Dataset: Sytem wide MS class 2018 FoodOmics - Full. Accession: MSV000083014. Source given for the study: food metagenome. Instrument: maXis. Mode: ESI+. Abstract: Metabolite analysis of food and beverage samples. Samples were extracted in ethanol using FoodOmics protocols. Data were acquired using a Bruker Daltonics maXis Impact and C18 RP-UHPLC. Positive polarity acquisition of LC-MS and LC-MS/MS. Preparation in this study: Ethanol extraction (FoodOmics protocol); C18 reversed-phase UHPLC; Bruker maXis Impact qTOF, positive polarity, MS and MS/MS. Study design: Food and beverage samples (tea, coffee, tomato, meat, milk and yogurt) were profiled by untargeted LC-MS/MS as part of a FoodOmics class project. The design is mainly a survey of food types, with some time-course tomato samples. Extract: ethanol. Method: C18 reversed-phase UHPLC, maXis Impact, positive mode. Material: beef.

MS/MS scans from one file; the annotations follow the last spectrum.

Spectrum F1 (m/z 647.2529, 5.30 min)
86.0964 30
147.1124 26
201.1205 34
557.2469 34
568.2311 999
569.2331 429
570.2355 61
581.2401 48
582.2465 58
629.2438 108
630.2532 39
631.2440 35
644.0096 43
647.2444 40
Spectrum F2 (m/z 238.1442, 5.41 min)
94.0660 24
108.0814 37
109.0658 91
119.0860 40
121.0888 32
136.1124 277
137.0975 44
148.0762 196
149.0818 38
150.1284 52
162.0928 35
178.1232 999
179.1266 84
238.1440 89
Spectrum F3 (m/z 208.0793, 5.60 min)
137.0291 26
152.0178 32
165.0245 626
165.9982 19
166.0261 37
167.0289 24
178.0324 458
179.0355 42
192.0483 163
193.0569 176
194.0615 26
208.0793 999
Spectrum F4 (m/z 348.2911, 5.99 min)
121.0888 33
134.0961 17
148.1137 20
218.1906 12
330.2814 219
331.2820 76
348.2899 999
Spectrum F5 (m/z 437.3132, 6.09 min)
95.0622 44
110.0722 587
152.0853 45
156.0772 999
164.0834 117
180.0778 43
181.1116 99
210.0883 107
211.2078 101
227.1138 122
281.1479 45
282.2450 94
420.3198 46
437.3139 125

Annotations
F1 (647.2529): Level 4: C31H36F2N4O9 | [M+H]+.
Assigned peaks: 568.2311: C29H34N3O9+ (C2H3F2N lost) | 629.2438: C31H35F2N4O8+ (H2O lost)
F2 (238.1442): Likely formula C13H19NO3 ([M+H]+, ion C13H20NO3+). Estimated probability 0.86.
Assigned peaks: 109.0658: C7H9O+ | 119.0860: C9H11+ | 136.1124: C9H14N+ | 137.0975: C9H13O+ | 148.0762: C9H10NO+ (C4H10O2 lost) | 150.1284: C10H16N+ (C3H4O3 lost) | 178.1232: C11H16NO+ (C2H4O2 lost) | 238.1440: C13H20NO3+ precursor
F3 (208.0793): Likely formula C11H13NOS ([M+H]+, ion C11H14NOS+).
Assigned peaks: 152.0178: C7H6NOS+ (C4H8 lost) | 165.0245: C8H7NOS+• | 178.0324: C9H8NOS+ (C2H6 lost) | 192.0483: C10H10NOS+ (CH4 lost) | 193.0569: C10H11NOS+• | 208.0793: C11H14NOS+ precursor
F4 (348.2911): Composition C22H38NO2+; not identified further. Estimated probability 1.00.
Assigned peaks: 121.0888: C8H11N+• | 148.1137: C10H14N+ | 218.1906: C15H24N+ | 330.2814: C22H36NO+ (H2O lost) | 348.2899: C22H38NO2+ precursor
F5 (437.3132): Likely formula C23H40N4O4 ([M+H]+, ion C23H41N4O4+). Likely class: Peptidomimetics.
Possible structures for C23H40N4O4 [M+H]+ (probability): 0.22 CCCCCCCCCCCCCC(=O)NCCC(=O)NC(Cc1cnc[nH]1)C(=O)O (in silico) | 0.78 none of these
Assigned peaks: 110.0722: C5H8N3+ | 156.0772: C6H10N3O2+ | 164.0834: C8H10N3O+ | 180.0778: C8H10N3O2+ | 210.0883: C9H12N3O3+ | 211.2078: C14H27O+ | 282.2450: C17H32NO2+ | 437.3139: C23H41N4O4+ precursor
